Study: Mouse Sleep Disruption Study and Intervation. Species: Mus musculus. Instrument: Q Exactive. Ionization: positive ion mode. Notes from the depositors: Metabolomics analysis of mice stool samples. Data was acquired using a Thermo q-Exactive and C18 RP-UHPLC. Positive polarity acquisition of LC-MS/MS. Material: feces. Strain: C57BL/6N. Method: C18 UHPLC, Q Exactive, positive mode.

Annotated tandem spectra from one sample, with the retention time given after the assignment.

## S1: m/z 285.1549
285.155 ... 100 <C12H21N4O4+ (precursor)>
153.041 ... 57 <C5H5N4O2+>
180.113 ... 53 <C9H14N3O+>
116.070 ... 52 <C5H10NO2+>
70.065 ... 51 <C4H8N+>
84.081 ... 44 <C5H10N+>
98.060 ... 25 <C5H8NO+>
243.145 ... 24 <C10H19N4O3+ (C2H2O lost)>
128.082 ... 23 <C5H10N3O+>
72.081 ... 21 <C4H10N+>
86.096 ... 14 <C5H12N+>
58.066 ... 11 <C3H8N+>
152.057 ... 10 <C7H8N2O2+•>
196.094 ... 10 <C8H12N4O2+•>
267.143 ... 10
158.081 ... 9 <C7H12NO3+>
221.128 ... 9
142.086 ... 9 <C7H12NO2+>
118.086 ... 8 <C5H12NO2+>
130.086 ... 8
129.102 ... 7 <C6H13N2O+>
112.075 ... 7 <C6H10NO+>
169.133 ... 6 <C9H17N2O+>
101.060 ... 6 <C5H9O2+>
110.071 ... 6 <C5H8N3+>
235.107 ... 6
126.091 ... 6 <C7H12NO+>
136.062 ... 6
-> Ion C12H21N4O4+, likely [M+H]+ of C12H20N4O4; structure open. Likely class: Carboxylic acids and derivatives. Estimated probability 0.91. RT 0.5 min.

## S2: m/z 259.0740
142.032 ... 100 <C6H8NOS+>
241.064 ... 28 <C10H13N2O3S+ (H2O lost)>
232.072 ... 14
170.027 ... 14 <C7H8NO2S+ (C3H7NO2 lost)>
84.081 ... 13 <C5H10N+>
86.096 ... 9 <C5H12N+>
259.074 ... 9 <C10H15N2O4S+ (precursor)>
143.036 ... 7
70.065 ... 5 <C4H8N+>
114.037 ... 5 <C5H8NS+>
199.053 ... 4
129.102 ... 4
242.069 ... 4
120.081 ... 4
80.050 ... 4
214.061 ... 4
116.070 ... 4
72.081 ... 3
55.018 ... 3
130.086 ... 3
133.032 ... 3
100.076 ... 2
-> Ion C10H15N2O4S+, likely [M+H]+ of C10H14N2O4S; structure open. Likely class: Carboxylic acids and derivatives. Estimated probability 0.71. RT 1.4 min.

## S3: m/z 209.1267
110.060 ... 100 <C6H8NO+ (C5H9NO lost)>
101.060 ... 79 <C5H9O2+>
209.128 ... 75 <C11H17N2O2+ (precursor)>
109.076 ... 54 <C6H9N2+>
55.055 ... 38 <C4H7+>
84.081 ... 34 <C5H10N+>
70.065 ... 30 <C4H8N+>
83.049 ... 18 <C5H7O+>
114.102 ... 18
72.081 ... 16 <C4H10N+>
86.096 ... 15 <C5H12N+>
172.060 ... 9
148.112 ... 9 <C10H14N+ (CH3NO2 lost)>
84.960 ... 8
116.070 ... 7 <C5H10NO2+ (C6H7N lost)>
87.044 ... 7 <C4H7O2+>
59.050 ... 7 <C3H7O+>
84.044 ... 7 <C4H6NO+>
73.029 ... 6 <C3H5O2+>
129.102 ... 6 <C6H13N2O+ (C5H4O lost)>
130.086 ... 5
175.119 ... 4
190.071 ... 4
114.055 ... 4 <C5H8NO2+ (C6H9N lost)>
86.060 ... 4 <C4H8NO+>
190.107 ... 4
88.039 ... 4
85.028 ... 4
-> Ion formula C11H17N2O2+; adduct and structure open. Estimated probability 0.92. RT 0.3 min.

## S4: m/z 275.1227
112.076 ... 100 <C6H10NO+>
70.065 ... 75 <C4H8N+>
84.081 ... 60 <C5H10N+>
138.055 ... 53 <C7H8NO2+>
173.128 ... 50 <C8H17N2O2+>
86.096 ... 43 <C5H12N+>
159.028 ... 34 <C6H7O5+>
130.086 ... 23
140.070 ... 21 <C7H10NO2+>
143.118 ... 18 <C7H15N2O+>
197.092 ... 16 <C9H13N2O3+ (C2H6O3 lost)>
116.070 ... 15 <C5H10NO2+>
72.081 ... 14 <C4H10N+>
129.102 ... 13 <C6H13N2O+>
168.066 ... 11 <C8H10NO3+>
126.055 ... 11 <C6H8NO2+>
84.044 ... 10 <C4H6NO+>
144.065 ... 10 <C6H10NO3+>
230.138 ... 10
201.123 ... 10 <C9H17N2O3+ (C2H2O3 lost)>
175.107 ... 8 <C7H15N2O3+>
60.045 ... 8 <C2H6NO+>
258.134 ... 7
101.060 ... 7 <C5H9O2+>
113.079 ... 7
186.076 ... 7 <C8H12NO4+ (C3H7NO2 lost)>
126.091 ... 7 <C7H12NO+>
115.087 ... 6 <C5H11N2O+>
-> Ion C11H19N2O6+, likely [M+H]+ of C11H18N2O6; structure open. Likely class: Carboxylic acids and derivatives. Estimated probability 0.95. RT 0.5 min.
Ranked candidates for C11H18N2O6 [M+H]+: CC(=O)NCCCC(NC(=O)CCC(=O)O)C(=O)O (in silico) 9%; CC(=O)NC(CCCNC(=O)CCC(=O)O)C(=O)O (in silico) 6%; something else 85%

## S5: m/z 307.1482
84.081 ... 100 <C5H10N+>
237.087 ... 60 <C11H13N2O4+ (CH10O3 lost)>
130.086 ... 53
70.065 ... 28 <C4H8N+>
112.050 ... 24
253.118 ... 23 <C12H17N2O4+ (3 H2O lost)>
290.122 ... 22 <C12H20NO7+ (NH3 lost)>
289.139 ... 19 <C12H21N2O6+ (H2O lost)>
307.151 ... 17 <C12H23N2O7+ (precursor)>
72.081 ... 14 <C4H10N+>
150.091 ... 11 <C9H12NO+>
122.024 ... 11 <C6H4NO2+>
172.097 ... 11 <C8H14NO3+>
273.108 ... 10 <C11H17N2O6+ (CH6O lost)>
254.115 ... 10
158.081 ... 10 <C7H12NO3+>
235.129 ... 9 <C9H19N2O5+ (C3H4O2 lost)>
112.076 ... 9 <C6H10NO+>
110.071 ... 9
81.034 ... 9 <C5H5O+>
116.071 ... 9 <C5H10NO2+>
138.055 ... 8 <C7H8NO2+>
223.144 ... 8
128.070 ... 8 <C6H10NO2+>
261.144 ... 8 <C11H21N2O5+ (CH2O2 lost)>
159.076 ... 8 <C6H11N2O3+>
272.111 ... 8 <C12H18NO6+ (H2O + NH3 lost)>
227.138 ... 6 <C11H19N2O3+ (CH4O4 lost)>
-> Ion C12H23N2O7+, likely [M+H]+ of C12H22N2O7; structure open. Likely class: Carboxylic acids and derivatives. Estimated probability 0.92. RT 0.3 min.

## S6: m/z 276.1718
259.144 ... 100 <C15H19N2O2+ (NH3 lost)>
276.170 ... 65 <C15H22N3O2+ (precursor)>
84.081 ... 50 <C5H10N+>
86.096 ... 30 <C5H12N+>
120.081 ... 28 <C8H10N+>
175.087 ... 25 <C10H11N2O+>
231.149 ... 20 <C14H19N2O+ (CH3NO lost)>
260.147 ... 18
91.054 ... 15 <C7H7+>
70.065 ... 15 <C4H8N+>
129.102 ... 14 <C6H13N2O+>
132.102 ... 13 <C6H14NO2+>
203.081 ... 10 <C11H11N2O2+ (C4H11N lost)>
112.076 ... 10 <C6H10NO+>
116.071 ... 8 <C5H10NO2+>
117.066 ... 8 <C4H9N2O2+>
145.061 ... 8
130.086 ... 8
99.055 ... 6 <C4H7N2O+>
186.128 ... 6 <C13H16N+ (C2H6N2O2 lost)>
130.065 ... 6 <C9H8N+>
72.081 ... 5 <C4H10N+>
84.045 ... 4 <C4H6NO+>
60.045 ... 4 <C2H6NO+>
164.107 ... 4
110.071 ... 4
87.100 ... 3
85.084 ... 3
-> Ion formula C15H22N3O2+; adduct and structure open. Estimated probability 1.00. RT 0.6 min.
Ranked candidates for C15H21N3O2 [M+H]+: 3-(4-aminobutyl)-6-benzylpiperazine-2,5-dione, NCCCCC1NC(=O)C(Cc2ccccc2)NC1=O 41%; something else 59%

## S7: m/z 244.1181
180.102 ... 100 <C10H14NO2+ (CH2O2 + H2O lost)>
84.081 ... 53 <C5H10N+>
86.096 ... 47 <C5H12N+>
226.107 ... 36 <C11H16NO4+ (H2O lost)>
70.065 ... 30 <C4H8N+>
72.081 ... 24 <C4H10N+>
244.117 ... 22 <C11H18NO5+ (precursor)>
121.064 ... 19 <C8H9O+>
84.045 ... 13 <C4H6NO+>
129.102 ... 12
181.105 ... 11
120.081 ... 10 <C8H10N+>
107.049 ... 8 <C7H7O+>
116.070 ... 8 <C5H10NO2+>
132.102 ... 8 <C6H14NO2+>
198.076 ... 8 <C9H12NO4+ (C2H6O lost)>
69.070 ... 7 <C5H9+>
198.112 ... 5 <C10H16NO3+ (CH2O2 lost)>
123.044 ... 5 <C7H7O2+>
197.129 ... 5
179.070 ... 4 <C10H11O3+ (CH7NO2 lost)>
113.964 ... 4
133.065 ... 4
226.071 ... 3
112.076 ... 3
133.032 ... 3
99.044 ... 3
110.071 ... 3
-> Ion C11H18NO5+, likely [M+H]+ of C11H17NO5; structure open. Likely class: Carboxylic acids and derivatives. Estimated probability 0.82. RT 1.4 min.
Ranked candidates for C11H17NO5 [M+H]+: CC(C)C(NC(=O)CC=CCC(=O)O)C(=O)O (in silico) 16%; something else 84%

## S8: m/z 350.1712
70.065 ... 100 <C4H8N+>
84.081 ... 88 <C5H10N+>
104.107 ... 55 <C5H14NO+>
116.071 ... 43 <C5H10NO2+>
72.081 ... 39 <C4H10N+>
297.144 ... 38 <C14H21N2O5+ (C3H3N lost)>
86.097 ... 36 <C5H12N+>
350.171 ... 34 <C17H24N3O5+ (precursor)>
267.134 ... 22 <C13H19N2O4+ (C4H5NO lost)>
84.044 ... 21 <C4H6NO+>
129.102 ... 21 <C6H13N2O+>
120.081 ... 18 <C8H10N+>
110.071 ... 18 <C5H8N3+>
130.086 ... 18
128.071 ... 16 <C6H10NO2+>
217.134 ... 15 <C13H17N2O+>
251.137 ... 11
136.076 ... 10 <C8H10NO+>
81.034 ... 9 <C5H5O+>
97.028 ... 8 <C5H5O2+>
105.070 ... 8 <C8H9+>
90.977 ... 8
176.073 ... 8
126.055 ... 7 <C6H8NO2+>
130.065 ... 7 <C9H8N+>
143.117 ... 7 <C7H15N2O+>
175.087 ... 7 <C10H11N2O+>
140.069 ... 6
-> Ion C17H24N3O5+, likely [M+H]+ of C17H23N3O5; structure open. Estimated probability 0.96. RT 0.8 min.

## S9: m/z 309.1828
309.179 ... 100 <C16H25N2O4+ (precursor)>
84.081 ... 85 <C5H10N+>
86.096 ... 56 <C5H12N+>
70.065 ... 54 <C4H8N+>
116.071 ... 33 <C5H10NO2+>
72.081 ... 23 <C4H10N+>
129.102 ... 18 <C6H13N2O+>
130.086 ... 18
101.060 ... 17 <C5H9O2+>
245.129 ... 16 <C14H17N2O2+ (C2H8O2 lost)>
253.156 ... 15 <C13H21N2O3+ (C3H4O lost)>
120.081 ... 15 <C8H10N+>
55.055 ... 14 <C4H7+>
191.117 ... 13 <C11H15N2O+>
162.090 ... 12 <C10H12NO+>
84.044 ... 11 <C4H6NO+>
110.071 ... 11
209.128 ... 11 <C11H17N2O2+>
163.123 ... 9 <C10H15N2+>
165.054 ... 9 <C9H9O3+>
83.049 ... 5 <C5H7O+>
123.044 ... 5 <C7H7O2+>
60.045 ... 5 <C2H6NO+>
246.110 ... 4
291.134 ... 4
196.107 ... 4
74.060 ... 4 <C3H8NO+>
82.065 ... 4 <C5H8N+>
-> Ion formula C16H25N2O4+; adduct and structure open. Estimated probability 0.97. RT 1.4 min.

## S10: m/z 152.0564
152.057 ... 100 <C5H6N5O+ (precursor)>
110.035 ... 12 <C4H4N3O+ (CH2N2 lost)>
135.030 ... 5 <C5H3N4O+ (NH3 lost)>
128.045 ... 5
136.014 ... 1
109.051 ... 1 <C4H5N4+ (HNCO lost)>
-> Ion formula C5H6N5O+; adduct and structure open. Likely class: Imidazopyrimidines. Estimated probability 1.00. RT 0.4 min.

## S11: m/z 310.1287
120.081 ... 100 <C8H10N+>
310.129 ... 72 <C15H20NO6+ (precursor)>
292.117 ... 64 <C15H18NO5+ (H2O lost)>
84.081 ... 62 <C5H10N+>
132.081 ... 61 <C9H10N+>
70.065 ... 56 <C4H8N+>
264.122 ... 51 <C14H18NO4+ (CH2O2 lost)>
166.086 ... 49 <C9H12NO2+>
136.076 ... 47 <C8H10NO+>
182.081 ... 38 <C9H12NO3+>
213.123 ... 37
166.061 ... 32 <C9H10O3+•>
110.071 ... 27
86.096 ... 27 <C5H12N+>
293.117 ... 24
97.028 ... 23 <C5H5O2+>
84.044 ... 23 <C4H6NO+>
165.054 ... 23 <C9H9O3+>
127.039 ... 22 <C6H7O3+>
178.086 ... 21 <C10H12NO2+>
178.072 ... 21 <C6H12NO5+>
116.071 ... 20 <C5H10NO2+>
247.107 ... 19
144.102 ... 17 <C7H14NO2+>
206.067 ... 17 <C7H12NO6+>
72.081 ... 17 <C4H10N+>
122.071 ... 17
198.089 ... 16 <C10H14O4+•>
-> Best ion formula, uncertain: C15H20NO6+. Estimated probability 0.80. RT 0.5 min.

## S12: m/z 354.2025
354.202 ... 100 <C17H28N3O5+ (precursor)>
291.170 ... 41 <C16H23N2O3+ (CH5NO2 lost)>
84.081 ... 15 <C5H10N+>
309.180 ... 12 <C16H25N2O4+ (CH3NO lost)>
292.173 ... 7
225.123 ... 7 <C11H17N2O3+>
70.065 ... 6 <C4H8N+>
337.176 ... 5 <C17H25N2O5+ (NH3 lost)>
86.097 ... 4 <C5H12N+>
130.086 ... 4
191.117 ... 4 <C11H15N2O+>
116.071 ... 3 <C5H10NO2+>
310.214 ... 2 <C16H28N3O3+ (CO2 lost)>
101.060 ... 2 <C5H9O2+>
310.180 ... 2
55.055 ... 2 <C4H7+>
84.044 ... 2 <C4H6NO+>
72.081 ... 2 <C4H10N+>
147.059 ... 2
125.071 ... 2 <C6H9N2O+>
122.071 ... 2 <C6H8N3+>
136.076 ... 2 <C8H10NO+>
129.102 ... 2
110.071 ... 1
224.089 ... 1
207.113 ... 1
120.081 ... 1
210.160 ... 1
-> Best ion formula, uncertain: C17H28N3O5+. Estimated probability 0.64. RT 0.6 min.

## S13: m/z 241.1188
134.096 ... 100 <C9H12N+>
197.128 ... 45 <C10H17N2O2+ (CO2 lost)>
84.081 ... 34 <C5H10N+>
130.086 ... 17
135.100 ... 10
198.131 ... 6
210.124 ... 5
70.065 ... 5 <C4H8N+>
86.096 ... 4
68.050 ... 3
129.102 ... 3
224.091 ... 3
151.123 ... 3
127.039 ... 2
180.102 ... 2
-> Ion C11H17N2O4+, likely [M+H]+ of C11H16N2O4; structure open. Likely class: Carboxylic acids and derivatives. Estimated probability 0.91. RT 1.5 min.
Ranked candidates for C11H16N2O4 [M+H]+: NC(CCCCn1cccc1C(=O)O)C(=O)O (in silico) 12%; something else 88%

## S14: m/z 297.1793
297.180 ... 100 <C15H25N2O4+ (precursor)>
84.081 ... 37 <C5H10N+>
120.081 ... 22 <C8H10N+>
86.096 ... 21 <C5H12N+>
70.065 ... 20 <C4H8N+>
197.128 ... 13 <C10H17N2O2+>
136.076 ... 12 <C8H10NO+>
100.075 ... 11 <C5H10NO+>
72.081 ... 11 <C4H10N+>
130.086 ... 11
137.079 ... 9
116.070 ... 9 <C5H10NO2+>
275.136 ... 7
126.055 ... 7 <C6H8NO2+>
208.061 ... 6
97.076 ... 6 <C5H9N2+>
101.060 ... 6 <C5H9O2+>
272.171 ... 6
279.134 ... 6
84.044 ... 6 <C4H6NO+>
251.138 ... 5 <C13H19N2O3+ (C2H6O lost)>
129.102 ... 5 <C6H13N2O+>
55.055 ... 5 <C4H7+>
177.103 ... 5 <C10H13N2O+>
87.100 ... 4
232.928 ... 4
175.119 ... 4
121.084 ... 2
-> Ion formula C15H25N2O4+; adduct and structure open. Estimated probability 0.97. RT 1.5 min.

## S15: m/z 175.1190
70.065 ... 100 <C4H8N+>
159.076 ... 74
116.070 ... 61 <C5H10NO2+ (CH5N3 lost)>
175.119 ... 53 <C6H15N4O2+ (precursor)>
113.071 ... 48 <C5H9N2O+ (CH6N2O lost)>
60.056 ... 45
115.086 ... 19 <C5H11N2O+ (CH4N2O lost)>
130.097 ... 18
158.092 ... 15 <C6H12N3O2+ (NH3 lost)>
114.055 ... 14 <C5H8NO2+ (CH7N3 lost)>
72.081 ... 14 <C4H10N+>
87.044 ... 11 <C4H7O2+ (C2H8N4 lost)>
112.075 ... 10
158.081 ... 10
98.060 ... 9 <C5H8NO+ (CH7N3O lost)>
101.060 ... 6
140.107 ... 6
130.086 ... 6
86.060 ... 6 <C4H8NO+ (C2H7N3O lost)>
84.081 ... 6 <C5H10N+ (CH5N3O2 lost)>
112.087 ... 6 <C5H10N3+ (CH5NO2 lost)>
84.044 ... 6 <C4H6NO+ (C2H9N3O lost)>
157.061 ... 5
130.050 ... 5
140.070 ... 4
157.108 ... 4
129.066 ... 3
128.070 ... 3
-> Ion formula C6H15N4O2+; adduct and structure open. May be an in-source fragment. Estimated probability 1.00. RT 0.3 min.

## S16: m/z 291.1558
84.081 ... 100 <C5H10N+>
130.086 ... 33
156.077 ... 26
291.159 ... 25
86.096 ... 25 <C5H12N+>
72.081 ... 24 <C4H10N+>
110.071 ... 21
70.065 ... 17 <C4H8N+>
137.060 ... 16 <C8H9O2+>
129.102 ... 14 <C6H13N2O+>
245.149 ... 13 <C11H21N2O4+ (CH2O2 lost)>
159.028 ... 12
173.128 ... 11 <C8H17N2O2+>
143.118 ... 11 <C7H15N2O+>
158.118 ... 10 <C8H16NO2+>
237.160 ... 10
273.145 ... 10 <C12H21N2O5+ (H2O lost)>
212.103 ... 8
275.138 ... 8
147.113 ... 7 <C6H15N2O2+>
249.144 ... 7 <C10H21N2O5+ (C2H2O lost)>
74.060 ... 7 <C3H8NO+>
116.071 ... 7 <C5H10NO2+>
173.092 ... 7 <C7H13N2O3+>
128.071 ... 7 <C6H10NO2+>
166.123 ... 7 <C10H16NO+>
84.044 ... 7 <C4H6NO+>
132.102 ... 6 <C6H14NO2+>
-> Ion C12H23N2O6+, likely [M+H]+ of C12H22N2O6; structure open. Likely class: Carboxylic acids and derivatives. Estimated probability 0.97. RT 0.4 min.
Ranked candidates for C12H22N2O6 [M+H]+: CC(O)(CC(=O)O)CC(=O)NC(CCCCN)C(=O)O 17%; CC(O)(CC(=O)O)CC(=O)NCCCCC(N)C(=O)O (in silico) 6%; something else 77%

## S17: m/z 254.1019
140.034 ... 100 <C6H6NO3+>
154.050 ... 95 <C7H8NO3+>
84.081 ... 37 <C5H10N+>
101.060 ... 31 <C5H9O2+>
134.096 ... 30 <C9H12N+>
254.102 ... 29 <C12H16NO5+ (precursor)>
209.128 ... 18
55.055 ... 17 <C4H7+>
192.101 ... 15 <C11H14NO2+ (CH2O3 lost)>
237.123 ... 12
219.113 ... 11
197.128 ... 11
120.081 ... 10 <C8H10N+>
191.118 ... 9
155.053 ... 9
83.049 ... 8 <C5H7O+>
72.081 ... 7 <C4H10N+>
236.127 ... 7
166.086 ... 7 <C9H12NO2+ (C3H4O3 lost)>
213.923 ... 7
70.065 ... 7 <C4H8N+>
112.039 ... 7 <C5H6NO2+>
130.086 ... 6
86.096 ... 6 <C5H12N+>
141.037 ... 6
148.112 ... 5 <C10H14N+>
207.113 ... 5
60.045 ... 4 <C2H6NO+>
-> Ion formula C12H16NO5+; adduct and structure open. Estimated probability 0.99. RT 1.1 min.

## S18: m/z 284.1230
249.087 ... 100 <C12H13N2O4+ (H2O + NH3 lost)>
84.081 ... 62 <C5H10N+>
221.092 ... 51 <C11H13N2O3+ (CH5NO2 lost)>
203.081 ... 42 <C11H11N2O2+ (CH7NO3 lost)>
284.122 ... 31 <C12H18N3O5+ (precursor)>
130.086 ... 25
267.097 ... 25 <C12H15N2O5+ (NH3 lost)>
70.065 ... 17 <C4H8N+>
250.090 ... 14
86.096 ... 13 <C5H12N+>
241.118 ... 12 <C11H17N2O4+ (HNCO lost)>
72.081 ... 10 <C4H10N+>
183.113 ... 10 <C9H15N2O2+>
101.060 ... 9 <C5H9O2+>
221.128 ... 9
134.096 ... 9 <C9H12N+>
266.112 ... 8 <C12H16N3O4+ (H2O lost)>
188.071 ... 8 <C11H10NO2+ (CH8N2O3 lost)>
120.081 ... 8 <C8H10N+>
242.033 ... 7
116.070 ... 7 <C5H10NO2+>
167.070 ... 7 <C9H11O3+>
154.050 ... 7 <C7H8NO3+>
152.070 ... 7 <C8H10NO2+>
266.139 ... 6
211.144 ... 6
83.060 ... 6 <C4H7N2+>
222.096 ... 6
-> Ion formula C12H18N3O5+; adduct and structure open. Likely class: Carboxylic acids and derivatives. Estimated probability 0.95. RT 0.8 min.

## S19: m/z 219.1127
219.113 ... 100 <C12H15N2O2+ (precursor)>
119.060 ... 47 <C7H7N2+>
90.055 ... 19 <C3H8NO2+>
60.045 ... 15 <C2H6NO+>
172.942 ... 14
86.097 ... 14
132.102 ... 14
84.081 ... 13 <C5H10N+>
130.050 ... 12
190.953 ... 9
202.107 ... 8
101.060 ... 8 <C5H9O2+>
184.096 ... 7
194.943 ... 7
173.127 ... 7
148.060 ... 6
172.133 ... 6
72.081 ... 6 <C4H10N+>
70.065 ... 5 <C4H8N+>
84.045 ... 5 <C4H6NO+>
120.064 ... 5
102.055 ... 4 <C4H8NO2+>
202.144 ... 4
154.932 ... 4
55.055 ... 4 <C4H7+>
127.039 ... 4
174.055 ... 4 <C10H8NO2+ (C2H7N lost)>
124.075 ... 4 <C7H10NO+ (C5H5NO lost)>
-> Ion formula C12H15N2O2+; adduct and structure open. May be an in-source fragment. Estimated probability 0.91. RT 0.8 min.

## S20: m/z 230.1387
118.086 ... 100 <C5H12NO2+>
101.060 ... 83 <C5H9O2+>
71.049 ... 62 <C4H7O+>
230.139 ... 46 <C11H20NO4+ (precursor)>
113.060 ... 44 <C6H9O2+>
100.076 ... 39 <C5H10NO+>
144.102 ... 33 <C7H14NO2+ (C4H6O2 lost)>
84.081 ... 25 <C5H10N+>
70.065 ... 21 <C4H8N+>
86.096 ... 13 <C5H12N+>
72.081 ... 12 <C4H10N+>
211.107 ... 9
193.097 ... 9
56.050 ... 8 <C3H6N+>
55.055 ... 8 <C4H7+>
128.107 ... 8 <C7H14NO+>
184.108 ... 7
116.071 ... 7 <C5H10NO2+>
126.091 ... 7 <C7H12NO+>
129.102 ... 7
119.090 ... 6
95.049 ... 6 <C6H7O+>
102.063 ... 6
159.076 ... 5
67.054 ... 5 <C5H7+>
83.049 ... 5 <C5H7O+>
175.086 ... 5
86.060 ... 5 <C4H8NO+>
-> Ion C11H20NO4+, likely [M+H]+ of C11H19NO4; structure open. Estimated probability 0.91. RT 0.4 min.
Ranked candidates for C11H19NO4 [M+H]+: 3-methyl-2-(5-oxohexanoylamino)butanoic acid, CC(=O)CCCC(=O)NC(C(=O)O)C(C)C 26%; CCCC(=O)CC(=O)NC(C(=O)O)C(C)C (in silico) 4%; something else 70%
